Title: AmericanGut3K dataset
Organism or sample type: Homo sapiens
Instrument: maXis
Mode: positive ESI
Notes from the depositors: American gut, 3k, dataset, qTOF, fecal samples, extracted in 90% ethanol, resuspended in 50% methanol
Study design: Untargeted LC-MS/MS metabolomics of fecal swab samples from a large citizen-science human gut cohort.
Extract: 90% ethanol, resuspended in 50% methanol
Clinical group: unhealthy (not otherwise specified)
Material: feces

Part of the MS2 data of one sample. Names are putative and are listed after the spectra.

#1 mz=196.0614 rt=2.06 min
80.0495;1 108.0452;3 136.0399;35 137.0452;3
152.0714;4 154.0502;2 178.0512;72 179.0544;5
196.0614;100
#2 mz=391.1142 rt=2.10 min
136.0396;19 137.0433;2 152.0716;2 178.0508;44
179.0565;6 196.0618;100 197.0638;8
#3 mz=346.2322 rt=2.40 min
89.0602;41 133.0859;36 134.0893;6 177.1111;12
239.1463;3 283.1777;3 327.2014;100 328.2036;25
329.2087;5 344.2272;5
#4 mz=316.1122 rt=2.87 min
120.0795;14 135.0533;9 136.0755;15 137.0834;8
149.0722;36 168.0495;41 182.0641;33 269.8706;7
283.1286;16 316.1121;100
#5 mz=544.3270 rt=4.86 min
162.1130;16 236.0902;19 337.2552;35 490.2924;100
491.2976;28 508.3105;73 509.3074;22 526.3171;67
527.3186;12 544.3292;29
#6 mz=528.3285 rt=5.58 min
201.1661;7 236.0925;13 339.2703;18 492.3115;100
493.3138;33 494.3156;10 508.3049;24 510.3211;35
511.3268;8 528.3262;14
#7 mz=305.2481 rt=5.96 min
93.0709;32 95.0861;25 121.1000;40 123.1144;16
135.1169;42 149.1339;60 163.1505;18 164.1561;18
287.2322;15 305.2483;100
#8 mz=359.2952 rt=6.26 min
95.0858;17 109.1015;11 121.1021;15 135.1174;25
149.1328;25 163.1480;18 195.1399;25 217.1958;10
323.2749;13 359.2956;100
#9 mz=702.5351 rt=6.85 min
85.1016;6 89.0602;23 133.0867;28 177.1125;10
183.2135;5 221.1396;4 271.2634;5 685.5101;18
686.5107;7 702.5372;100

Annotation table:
1 (196.0614): Ion formula C9H10NO4+; adduct and structure open.
Annotated peaks: 108.0452 C6H6NO+ loss of C3H4O3; 136.0399 C7H6NO2+ loss of C2H4O2; 152.0714 C8H10NO2+ loss of CO2; 178.0512 C9H8NO3+ loss of H2O; 196.0614 C9H10NO4+ precursor
2 (391.1142): Ion formula C18H19N2O8+; adduct and structure open. Class: Benzene and substituted derivatives.
Annotated peaks: 136.0396 C7H6NO2+; 178.0508 C9H8NO3+; 196.0618 C9H10NO4+
3 (346.2322): Unknown.
4 (316.1122): C16H18N3O2S+; most likely C16H17N3O2S as [M+H]+. No structure assigned. Estimated probability 0.99.
Structure candidates for C16H17N3O2S [M+H]+, most likely first: Omeprazole 4-desmethylthioether, COc1ccc2nc(SCc3[nH]cc(C)c(=O)c3C)[nH]c2c1: 19%; COc1ccc2nc(SCc3ncc(CO)cc3C)[nH]c2c1 (in silico): 11%; 5-O-Desmethyl Omeprazole Sulfide, COc1c(C)cnc(CSc2nc3ccc(O)cc3[nH]2)c1C: 10%; something else: 60%
Annotated peaks: 136.0755 C8H10NO+; 137.0834 C8H11NO+•; 149.0722 C8H9N2O+; 168.0495 C8H10NOS+; 182.0641 C9H12NOS+; 316.1121 C16H18N3O2S+ precursor
5 (544.3270): C31H46NO7+; most likely C31H45NO7 as [M+H]+. No structure assigned. Class: Steroids and steroid derivatives.
Structure candidates for C31H45NO7 [M+H]+, most likely first: CC(CCC(=O)Nc1ccc(O)c(C(=O)O)c1)C1CCC2C3C(O)CC4CC(O)CCC4(C)C3CC(O)C12C (in silico): 18%; something else: 82%
Annotated peaks: 162.1130 C7H16NO3+; 337.2552 C24H33O+; 490.2924 C28H42O7+•; 508.3105 C31H42NO5+ loss of 2 H2O; 526.3171 C31H44NO6+ loss of H2O; 544.3292 C31H46NO7+ precursor
6 (528.3285): C31H46NO6+; most likely C31H45NO6 as [M+H]+. No structure assigned. Class: Steroids and steroid derivatives. Estimated probability 0.98.
Structure candidates for C31H45NO6 [M+H]+, most likely first: CC(CCC(=O)Nc1ccc(O)c(C(=O)O)c1)C1CCC2C3CCC4CC(O)CCC4(C)C3CC(O)C12C (in silico): 12%; CC(CCC(=O)Nc1ccc(O)c(C(=O)O)c1)C1CCC2C3C(O)CC4CC(O)CCC4(C)C3CCC12C: 7%; something else: 81%
Annotated peaks: 236.0925 C12H14NO4+; 339.2703 C24H35O+; 492.3115 C31H42NO4+ loss of 2 H2O; 510.3211 C31H44NO5+ loss of H2O
7 (305.2481): Ion formula C20H33O2+; adduct and structure open. Estimated probability 1.00.
Annotated peaks: 93.0709 C7H9+; 95.0861 C7H11+; 135.1169 C10H15+; 149.1339 C11H17+; 305.2483 C20H33O2+ precursor
8 (359.2952): Ion formula C24H39O2+; adduct and structure open. Class: Steroids and steroid derivatives. Estimated probability 1.00.
Annotated peaks: 95.0858 C7H11+; 109.1015 C8H13+; 121.1021 C9H13+; 135.1174 C10H15+; 149.1328 C11H17+; 163.1480 C12H19+; 195.1399 C12H19O2+; 217.1958 C16H25+; 323.2749 C24H35+ loss of 2 H2O; 359.2956 C24H39O2+ precursor
9 (702.5351): Ion formula C35H76NO12+; adduct and structure open. Estimated probability 0.98.
Annotated peaks: 85.1016 C6H13+; 89.0602 C4H9O2+; 133.0867 C6H13O3+; 177.1125 C8H17O4+; 221.1396 C10H21O5+; 271.2634 C17H35O2+; 685.5101 C35H73O12+ loss of NH3; 702.5372 C35H76NO12+ precursor
